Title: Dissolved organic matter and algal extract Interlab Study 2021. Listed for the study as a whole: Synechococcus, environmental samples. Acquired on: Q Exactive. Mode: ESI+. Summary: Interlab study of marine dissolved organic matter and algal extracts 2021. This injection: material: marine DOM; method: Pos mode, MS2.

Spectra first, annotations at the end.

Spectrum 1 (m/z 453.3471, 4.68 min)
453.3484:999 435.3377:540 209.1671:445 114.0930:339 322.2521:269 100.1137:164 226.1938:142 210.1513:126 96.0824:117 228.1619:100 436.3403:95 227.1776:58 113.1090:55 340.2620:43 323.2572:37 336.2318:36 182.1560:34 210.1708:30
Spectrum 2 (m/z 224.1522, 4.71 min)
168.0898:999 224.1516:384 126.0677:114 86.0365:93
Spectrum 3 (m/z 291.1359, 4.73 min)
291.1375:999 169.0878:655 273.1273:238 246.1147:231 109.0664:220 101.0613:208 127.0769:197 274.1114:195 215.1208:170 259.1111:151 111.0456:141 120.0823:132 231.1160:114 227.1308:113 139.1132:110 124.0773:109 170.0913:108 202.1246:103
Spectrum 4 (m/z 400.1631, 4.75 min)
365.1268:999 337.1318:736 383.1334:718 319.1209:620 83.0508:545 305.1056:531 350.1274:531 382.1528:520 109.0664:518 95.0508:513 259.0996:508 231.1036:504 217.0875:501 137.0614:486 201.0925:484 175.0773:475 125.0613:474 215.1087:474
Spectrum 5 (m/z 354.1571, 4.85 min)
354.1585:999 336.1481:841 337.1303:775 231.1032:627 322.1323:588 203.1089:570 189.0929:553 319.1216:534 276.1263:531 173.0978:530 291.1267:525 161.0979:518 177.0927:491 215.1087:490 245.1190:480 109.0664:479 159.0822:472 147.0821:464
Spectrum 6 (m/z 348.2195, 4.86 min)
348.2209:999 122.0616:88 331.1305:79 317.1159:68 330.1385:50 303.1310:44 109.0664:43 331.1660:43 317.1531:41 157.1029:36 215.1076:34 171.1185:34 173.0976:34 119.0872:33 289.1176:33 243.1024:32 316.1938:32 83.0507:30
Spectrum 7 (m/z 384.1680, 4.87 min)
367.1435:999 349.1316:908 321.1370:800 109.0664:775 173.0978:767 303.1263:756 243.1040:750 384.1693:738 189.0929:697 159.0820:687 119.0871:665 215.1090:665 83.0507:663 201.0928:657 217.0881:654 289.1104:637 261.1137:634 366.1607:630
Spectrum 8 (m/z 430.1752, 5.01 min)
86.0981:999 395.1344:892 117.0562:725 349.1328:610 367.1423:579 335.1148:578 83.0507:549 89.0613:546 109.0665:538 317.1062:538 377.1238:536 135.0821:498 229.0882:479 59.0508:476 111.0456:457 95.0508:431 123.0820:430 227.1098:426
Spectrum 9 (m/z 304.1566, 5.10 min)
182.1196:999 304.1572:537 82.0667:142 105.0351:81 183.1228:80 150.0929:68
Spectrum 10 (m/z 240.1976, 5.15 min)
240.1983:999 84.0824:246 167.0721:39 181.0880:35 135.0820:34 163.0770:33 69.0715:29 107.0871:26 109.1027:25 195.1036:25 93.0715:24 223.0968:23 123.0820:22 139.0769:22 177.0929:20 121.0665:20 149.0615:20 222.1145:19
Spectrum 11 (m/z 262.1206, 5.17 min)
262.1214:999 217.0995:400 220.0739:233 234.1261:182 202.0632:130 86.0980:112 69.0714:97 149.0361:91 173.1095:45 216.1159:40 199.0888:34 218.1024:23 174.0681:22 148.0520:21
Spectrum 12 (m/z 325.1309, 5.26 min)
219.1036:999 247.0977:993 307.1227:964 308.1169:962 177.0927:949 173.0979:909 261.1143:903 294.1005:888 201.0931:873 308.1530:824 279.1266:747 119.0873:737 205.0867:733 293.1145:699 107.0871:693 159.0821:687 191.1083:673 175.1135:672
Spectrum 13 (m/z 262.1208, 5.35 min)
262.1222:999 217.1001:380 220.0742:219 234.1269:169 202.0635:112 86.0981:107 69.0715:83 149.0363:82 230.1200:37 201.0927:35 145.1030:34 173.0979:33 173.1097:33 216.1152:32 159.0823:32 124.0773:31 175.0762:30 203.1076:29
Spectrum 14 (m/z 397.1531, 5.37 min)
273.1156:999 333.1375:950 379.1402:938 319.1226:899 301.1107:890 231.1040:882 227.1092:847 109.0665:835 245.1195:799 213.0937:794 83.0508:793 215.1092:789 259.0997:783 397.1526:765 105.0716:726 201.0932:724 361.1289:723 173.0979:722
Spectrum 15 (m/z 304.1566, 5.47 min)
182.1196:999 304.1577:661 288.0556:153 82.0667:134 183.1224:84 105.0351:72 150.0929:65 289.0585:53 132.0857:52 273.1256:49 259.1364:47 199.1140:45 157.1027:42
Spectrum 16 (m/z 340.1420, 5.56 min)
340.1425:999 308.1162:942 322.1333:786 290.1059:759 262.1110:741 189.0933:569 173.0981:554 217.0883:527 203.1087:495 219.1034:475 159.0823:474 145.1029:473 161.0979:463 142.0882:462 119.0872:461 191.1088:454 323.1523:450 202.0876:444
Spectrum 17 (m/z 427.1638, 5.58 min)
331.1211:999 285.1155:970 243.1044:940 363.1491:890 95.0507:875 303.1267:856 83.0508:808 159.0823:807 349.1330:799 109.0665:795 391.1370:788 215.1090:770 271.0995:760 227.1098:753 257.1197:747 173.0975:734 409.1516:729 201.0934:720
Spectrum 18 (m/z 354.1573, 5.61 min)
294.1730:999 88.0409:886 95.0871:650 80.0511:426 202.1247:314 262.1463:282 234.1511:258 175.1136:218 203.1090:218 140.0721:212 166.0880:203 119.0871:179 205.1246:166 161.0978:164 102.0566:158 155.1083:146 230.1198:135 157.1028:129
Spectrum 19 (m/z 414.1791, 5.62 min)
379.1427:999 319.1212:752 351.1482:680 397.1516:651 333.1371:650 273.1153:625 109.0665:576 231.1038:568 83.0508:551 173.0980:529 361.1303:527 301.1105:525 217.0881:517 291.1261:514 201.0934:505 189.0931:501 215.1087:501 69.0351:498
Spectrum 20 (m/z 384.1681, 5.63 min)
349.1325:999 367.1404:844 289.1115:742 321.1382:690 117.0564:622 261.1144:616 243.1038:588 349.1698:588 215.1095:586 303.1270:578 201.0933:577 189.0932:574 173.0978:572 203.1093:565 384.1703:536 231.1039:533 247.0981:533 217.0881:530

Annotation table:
1 (453.3471): Ion formula C24H45N4O4+; adduct and structure open. Confidence 0.99.
Fragment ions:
- m/z 453.3484 C24H45N4O4+ precursor
- m/z 435.3377 C24H43N4O3+ loss of H2O
- m/z 340.2620 C18H34N3O3+ loss of C6H11NO
- m/z 336.2318 C18H30N3O3+ loss of C6H15NO
- m/z 322.2521 C18H32N3O2+ loss of C6H13NO2
- m/z 228.1619 C12H22NO3+
- m/z 227.1776 C12H23N2O2+
- m/z 226.1938 C12H24N3O+
- m/z 210.1513 C12H20NO2+
- m/z 209.1671 C12H21N2O+
- m/z 182.1560 C11H20NO+
- m/z 114.0930 C6H12NO+
- m/z 113.1090 C6H13N2+
- m/z 100.1137 C6H14N+
- m/z 96.0824 C6H10N+
2 (224.1522): Ion C10H18N5O+, likely [M+H]+ of C10H17N5O; structure open. Class: Triazines.
Fragment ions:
- m/z 224.1516 C10H18N5O+ precursor
- m/z 168.0898 C6H10N5O+ loss of C4H8
- m/z 126.0677 C5H8N3O+ loss of C5H10N2
Candidates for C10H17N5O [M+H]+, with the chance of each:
- CC(C)(C)Nc1nc(NC2CC2)nc(=O)[nH]1: 0.49
- C=CCOc1nc(N)nc(NC(C)(C)C)n1 (in silico): 0.04
- none of these: 0.47
3 (291.1359): Ion formula C15H19N2O4+; adduct and structure open. Confidence 0.99.
Fragment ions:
- m/z 291.1375 C15H19N2O4+ precursor
- m/z 274.1114 C15H16NO4+ loss of NH3
- m/z 273.1273 C15H17N2O3+ loss of H2O
- m/z 259.1111 C14H15N2O3+ loss of CH4O
- m/z 246.1147 C14H16NO3+ loss of CH3NO
- m/z 231.1160 C13H15N2O2+ loss of C2H4O2
- m/z 215.1208 C13H15N2O+ loss of C2H4O3
- m/z 202.1246 C13H16NO+ loss of C2H3NO3
- m/z 169.0878 C9H13O3+ loss of C6H6N2O
- m/z 139.1132 C9H15O+ loss of C6H4N2O3
- m/z 127.0769 C7H11O2+ loss of C8H8N2O2
- m/z 124.0773 C7H10NO+ loss of C8H9NO3
- m/z 120.0823 C8H10N+ loss of C7H9NO4
- m/z 111.0456 C6H7O2+ loss of C9H12N2O2
- m/z 109.0664 C7H9O+ loss of C8H10N2O3
- m/z 101.0613 C5H9O2+ loss of C10H10N2O2
4 (400.1631): Ion formula C18H26NO9+; adduct and structure open.
Fragment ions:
- m/z 382.1528 C18H24NO8+ loss of H2O
- m/z 365.1268 C18H21O8+ loss of H2O + NH3
- m/z 350.1274 C17H20NO7+ loss of CH6O2
- m/z 337.1318 C17H21O7+ loss of CH5NO2
- m/z 319.1209 C17H19O6+ loss of CH7NO3
- m/z 305.1056 C16H17O6+ loss of C2H9NO3
- m/z 259.0996 C15H15O4+ loss of C3H11NO5
- m/z 231.1036 C14H15O3+ loss of C4H11NO6
- m/z 217.0875 C13H13O3+ loss of C5H13NO6
- m/z 215.1087 C14H15O2+ loss of C4H11NO7
- m/z 201.0925 C13H13O2+ loss of C5H13NO7
- m/z 175.0773 C11H11O2+
- m/z 137.0614 C8H9O2+
- m/z 125.0613 C7H9O2+
- m/z 109.0664 C7H9O+
- m/z 95.0508 C6H7O+
- m/z 83.0508 C5H7O+
5 (354.1571): Ion formula C17H24NO7+; adduct and structure open.
Fragment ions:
- m/z 354.1585 C17H24NO7+ precursor
- m/z 337.1303 C17H21O7+ loss of NH3
- m/z 336.1481 C17H22NO6+ loss of H2O
- m/z 322.1323 C16H20NO6+ loss of CH4O
- m/z 319.1216 C17H19O6+ loss of H2O + NH3
- m/z 291.1267 C16H19O5+ loss of CH5NO2
- m/z 276.1263 C15H18NO4+ loss of C2H6O3
- m/z 245.1190 C15H17O3+ loss of C2H7NO4
- m/z 231.1032 C14H15O3+ loss of C3H9NO4
- m/z 215.1087 C14H15O2+ loss of C3H9NO5
- m/z 203.1089 C13H15O2+ loss of C4H9NO5
- m/z 189.0929 C12H13O2+ loss of C5H11NO5
- m/z 177.0927 C11H13O2+ loss of C6H11NO5
- m/z 173.0978 C12H13O+ loss of C5H11NO6
- m/z 161.0979 C11H13O+ loss of C6H11NO6
- m/z 159.0822 C11H11O+ loss of C6H13NO6
- m/z 147.0821 C10H11O+
- m/z 109.0664 C7H9O+
6 (348.2195): Ion formula C20H30NO4+; adduct and structure open. Confidence 0.98.
Fragment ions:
- m/z 348.2209 C20H30NO4+ precursor
- m/z 316.1938 C19H26NO3+ loss of CH4O
- m/z 173.0976 C12H13O+ loss of C8H17NO3
- m/z 171.1185 C13H15+ loss of C7H15NO4
- m/z 157.1029 C12H13+ loss of C8H17NO4
- m/z 119.0872 C9H11+
- m/z 109.0664 C7H9O+
- m/z 83.0507 C5H7O+
7 (384.1680): Ion formula C18H26NO8+; adduct and structure open. Confidence 1.00.
Fragment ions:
- m/z 384.1693 C18H26NO8+ precursor
- m/z 367.1435 C18H23O8+ loss of NH3
- m/z 349.1316 C18H21O7+ loss of H2O + NH3
- m/z 321.1370 C17H21O6+ loss of CH5NO2
- m/z 303.1263 C17H19O5+ loss of CH7NO3
- m/z 289.1104 C16H17O5+ loss of C2H9NO3
- m/z 261.1137 C15H17O4+ loss of C3H9NO4
- m/z 243.1040 C15H15O3+ loss of C3H11NO5
- m/z 217.0881 C13H13O3+ loss of C5H13NO5
- m/z 215.1090 C14H15O2+ loss of C4H11NO6
- m/z 201.0928 C13H13O2+ loss of C5H13NO6
- m/z 189.0929 C12H13O2+ loss of C6H13NO6
- m/z 173.0978 C12H13O+
- m/z 159.0820 C11H11O+
- m/z 119.0871 C9H11+
- m/z 109.0664 C7H9O+
- m/z 83.0507 C5H7O+
8 (430.1752): Ion formula C19H28NO10+; adduct and structure open.
Fragment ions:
- m/z 367.1423 C18H23O8+ loss of CH5NO2
- m/z 349.1328 C18H21O7+ loss of CH7NO3
- m/z 335.1148 C17H19O7+ loss of C2H9NO3
- m/z 317.1062 C17H17O6+ loss of C2H11NO4
- m/z 229.0882 C14H13O3+
- m/z 227.1098 C15H15O2+
- m/z 117.0562 C5H9O3+
- m/z 111.0456 C6H7O2+
- m/z 109.0665 C7H9O+
- m/z 95.0508 C6H7O+
- m/z 89.0613 C4H9O2+
- m/z 83.0507 C5H7O+
- m/z 59.0508 C3H7O+
9 (304.1566): Ion C17H22NO4+, likely [M+H]+ of C17H21NO4; structure open.
Fragment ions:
- m/z 304.1572 C17H22NO4+ precursor
- m/z 182.1196 C10H16NO2+ loss of C7H6O2
- m/z 150.0929 C9H12NO+ loss of C8H10O3
- m/z 105.0351 C7H5O+ loss of C10H17NO3
- m/z 82.0667 C5H8N+
10 (240.1976): Ion formula C14H26NO2+; adduct and structure open.
Fragment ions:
- m/z 240.1983 C14H26NO2+ precursor
- m/z 139.0769 C8H11O2+ loss of C6H15N
- m/z 121.0665 C8H9O+ loss of C6H17NO
- m/z 109.1027 C8H13+ loss of C6H13NO2
- m/z 107.0871 C8H11+ loss of C6H15NO2
- m/z 93.0715 C7H9+ loss of C7H17NO2
- m/z 84.0824 C5H10N+ loss of C9H16O2
- m/z 69.0715 C5H9+ loss of C9H17NO2
11 (262.1206): Neutral formula C13H15N3O3 ([M+H]+); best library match Imazapyr, SMILES CC(C)C1(C)N=C(c2ncccc2C(=O)O)NC1=O.
Fragment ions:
- m/z 262.1214 C13H16N3O3+ precursor
- m/z 234.1261 C12H16N3O2+ loss of CO
- m/z 220.0739 C10H10N3O3+ loss of C3H6
- m/z 217.0995 C12H13N2O2+ loss of CH3NO
- m/z 216.1159 C12H14N3O+ loss of CH2O2
- m/z 202.0632 C10H8N3O2+ loss of C3H8O
- m/z 199.0888 C12H11N2O+ loss of CH5NO2
- m/z 174.0681 C9H8N3O+ loss of C4H8O2
- m/z 173.1095 C11H13N2+ loss of C2H3NO3
- m/z 149.0361 C7H5N2O2+ loss of C6H11NO
- m/z 148.0520 C7H6N3O+ loss of C6H10O2
- m/z 86.0980 C5H12N+ loss of C8H4N2O3
- m/z 69.0714 C5H9+ loss of C8H7N3O3
12 (325.1309): Ion C16H21O7+, likely [M+H]+ of C16H20O7; structure open. Confidence 0.94.
Fragment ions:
- m/z 279.1266 C15H19O5+ loss of CH2O2
- m/z 261.1143 C15H17O4+ loss of CH2O2 + H2O
- m/z 219.1036 C13H15O3+ loss of C3H6O4
- m/z 201.0931 C13H13O2+ loss of C3H8O5
- m/z 191.1083 C12H15O2+ loss of C4H6O5
- m/z 177.0927 C11H13O2+ loss of C5H8O5
- m/z 175.1135 C12H15O+ loss of C4H6O6
- m/z 173.0979 C12H13O+ loss of C4H8O6
- m/z 159.0821 C11H11O+ loss of C5H10O6
- m/z 119.0873 C9H11+
- m/z 107.0871 C8H11+
13 (262.1208): Tentative: Imazapyr (C13H15N3O3, [M+H]+), CC(C)C1(C)N=C(c2ncccc2C(=O)O)NC1=O, or a close isomer.
Fragment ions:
- m/z 262.1222 C13H16N3O3+ precursor
- m/z 234.1269 C12H16N3O2+ loss of CO
- m/z 220.0742 C10H10N3O3+ loss of C3H6
- m/z 217.1001 C12H13N2O2+ loss of CH3NO
- m/z 216.1152 C12H14N3O+ loss of CH2O2
- m/z 202.0635 C10H8N3O2+ loss of C3H8O
- m/z 173.1097 C11H13N2+ loss of C2H3NO3
- m/z 149.0363 C7H5N2O2+ loss of C6H11NO
- m/z 86.0981 C5H12N+ loss of C8H4N2O3
- m/z 69.0715 C5H9+ loss of C8H7N3O3
14 (397.1531): Ion C19H25O9+, likely [M+H]+ of C19H24O9; structure open. Confidence 0.96.
Fragment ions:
- m/z 397.1526 C19H25O9+ precursor
- m/z 333.1375 C18H21O6+ loss of CH2O2 + H2O
- m/z 319.1226 C17H19O6+ loss of C2H6O3
- m/z 301.1107 C17H17O5+ loss of C2H8O4
- m/z 273.1156 C16H17O4+ loss of C3H8O5
- m/z 259.0997 C15H15O4+ loss of C4H10O5
- m/z 245.1195 C15H17O3+ loss of C4H8O6
- m/z 231.1040 C14H15O3+ loss of C5H10O6
- m/z 227.1092 C15H15O2+ loss of C4H10O7
- m/z 215.1092 C14H15O2+ loss of C5H10O7
- m/z 213.0937 C14H13O2+ loss of C5H12O7
- m/z 201.0932 C13H13O2+ loss of C6H12O7
- m/z 173.0979 C12H13O+
- m/z 109.0665 C7H9O+
- m/z 105.0716 C8H9+
- m/z 83.0508 C5H7O+
15 (304.1566): Ion C17H22NO4+, likely [M+H]+ of C17H21NO4; structure open. Confidence 0.98.
Fragment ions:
- m/z 304.1577 C17H22NO4+ precursor
- m/z 259.1364 C16H19O3+ loss of CH3NO
- m/z 199.1140 C14H15O+ loss of C3H7NO3
- m/z 182.1196 C10H16NO2+ loss of C7H6O2
- m/z 157.1027 C12H13+ loss of C5H9NO4
- m/z 150.0929 C9H12NO+ loss of C8H10O3
- m/z 105.0351 C7H5O+ loss of C10H17NO3
- m/z 82.0667 C5H8N+
16 (340.1420): Ion formula C16H22NO7+; adduct and structure open. Confidence 1.00.
Fragment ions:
- m/z 340.1425 C16H22NO7+ precursor
- m/z 322.1333 C16H20NO6+ loss of H2O
- m/z 308.1162 C15H18NO6+ loss of CH4O
- m/z 290.1059 C15H16NO5+ loss of CH6O2
- m/z 262.1110 C14H16NO4+ loss of C2H6O3
- m/z 219.1034 C13H15O3+ loss of C3H7NO4
- m/z 217.0883 C13H13O3+ loss of C3H9NO4
- m/z 203.1087 C13H15O2+ loss of C3H7NO5
- m/z 202.0876 C12H12NO2+ loss of C4H10O5
- m/z 191.1088 C12H15O2+ loss of C4H7NO5
- m/z 189.0933 C12H13O2+ loss of C4H9NO5
- m/z 173.0981 C12H13O+ loss of C4H9NO6
- m/z 161.0979 C11H13O+ loss of C5H9NO6
- m/z 159.0823 C11H11O+ loss of C5H11NO6
- m/z 142.0882 C7H12NO2+ loss of C9H10O5
- m/z 119.0872 C9H11+
17 (427.1638): Ion C20H27O10+, likely [M+H]+ of C20H26O10; structure open. Confidence 0.93.
Fragment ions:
- m/z 363.1491 C19H23O7+ loss of CH2O2 + H2O
- m/z 349.1330 C18H21O7+ loss of C2H6O3
- m/z 331.1211 C18H19O6+ loss of C2H8O4
- m/z 303.1267 C17H19O5+ loss of C3H8O5
- m/z 285.1155 C17H17O4+ loss of C3H10O6
- m/z 257.1197 C16H17O3+ loss of C4H10O7
- m/z 243.1044 C15H15O3+ loss of C5H12O7
- m/z 227.1098 C15H15O2+
- m/z 215.1090 C14H15O2+
- m/z 201.0934 C13H13O2+
- m/z 173.0975 C12H13O+
- m/z 159.0823 C11H11O+
- m/z 109.0665 C7H9O+
- m/z 95.0507 C6H7O+
- m/z 83.0508 C5H7O+
18 (354.1573): Ion formula C17H24NO7+; adduct and structure open.
Fragment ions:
- m/z 262.1463 C15H20NO3+ loss of C2H4O4
- m/z 234.1511 C14H20NO2+ loss of C3H4O5
- m/z 230.1198 C14H16NO2+ loss of C3H8O5
- m/z 205.1246 C13H17O2+ loss of C4H7NO5
- m/z 203.1090 C13H15O2+ loss of C4H9NO5
- m/z 202.1247 C13H16NO+ loss of C4H8O6
- m/z 175.1136 C12H15O+ loss of C5H9NO6
- m/z 166.0880 C9H12NO2+ loss of C8H12O5
- m/z 161.0978 C11H13O+ loss of C6H11NO6
- m/z 157.1028 C12H13+ loss of C5H11NO7
- m/z 155.1083 C9H15O2+ loss of C8H9NO5
- m/z 140.0721 C7H10NO2+
- m/z 119.0871 C9H11+
- m/z 102.0566 C4H8NO2+
- m/z 95.0871 C7H11+
- m/z 88.0409 C3H6NO2+
- m/z 80.0511 C5H6N+
19 (414.1791): Ion formula C19H28NO9+; adduct and structure open.
Fragment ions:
- m/z 379.1427 C19H23O8+ loss of H2O + NH3
- m/z 351.1482 C18H23O7+ loss of CH5NO2
- m/z 333.1371 C18H21O6+ loss of CH7NO3
- m/z 319.1212 C17H19O6+ loss of C2H9NO3
- m/z 301.1105 C17H17O5+ loss of C2H11NO4
- m/z 291.1261 C16H19O5+ loss of C3H9NO4
- m/z 273.1153 C16H17O4+ loss of C3H11NO5
- m/z 231.1038 C14H15O3+ loss of C5H13NO6
- m/z 217.0881 C13H13O3+ loss of C6H15NO6
- m/z 215.1087 C14H15O2+ loss of C5H13NO7
- m/z 201.0934 C13H13O2+
- m/z 189.0931 C12H13O2+
- m/z 173.0980 C12H13O+
- m/z 109.0665 C7H9O+
- m/z 83.0508 C5H7O+
- m/z 69.0351 C4H5O+
20 (384.1681): Ion C18H26NO8+, likely [M+NH4]+ of C18H22O8; structure open.
Fragment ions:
- m/z 384.1703 C18H26NO8+ precursor
- m/z 349.1325 C18H21O7+ loss of H2O + NH3
- m/z 321.1382 C17H21O6+ loss of CH5NO2
- m/z 303.1270 C17H19O5+ loss of CH7NO3
- m/z 289.1115 C16H17O5+ loss of C2H9NO3
- m/z 261.1144 C15H17O4+ loss of C3H9NO4
- m/z 247.0981 C14H15O4+ loss of C4H11NO4
- m/z 243.1038 C15H15O3+ loss of C3H11NO5
- m/z 231.1039 C14H15O3+ loss of C4H11NO5
- m/z 217.0881 C13H13O3+ loss of C5H13NO5
- m/z 215.1095 C14H15O2+ loss of C4H11NO6
- m/z 203.1093 C13H15O2+ loss of C5H11NO6
- m/z 201.0933 C13H13O2+ loss of C5H13NO6
- m/z 189.0932 C12H13O2+ loss of C6H13NO6
- m/z 173.0978 C12H13O+
- m/z 117.0564 C5H9O3+
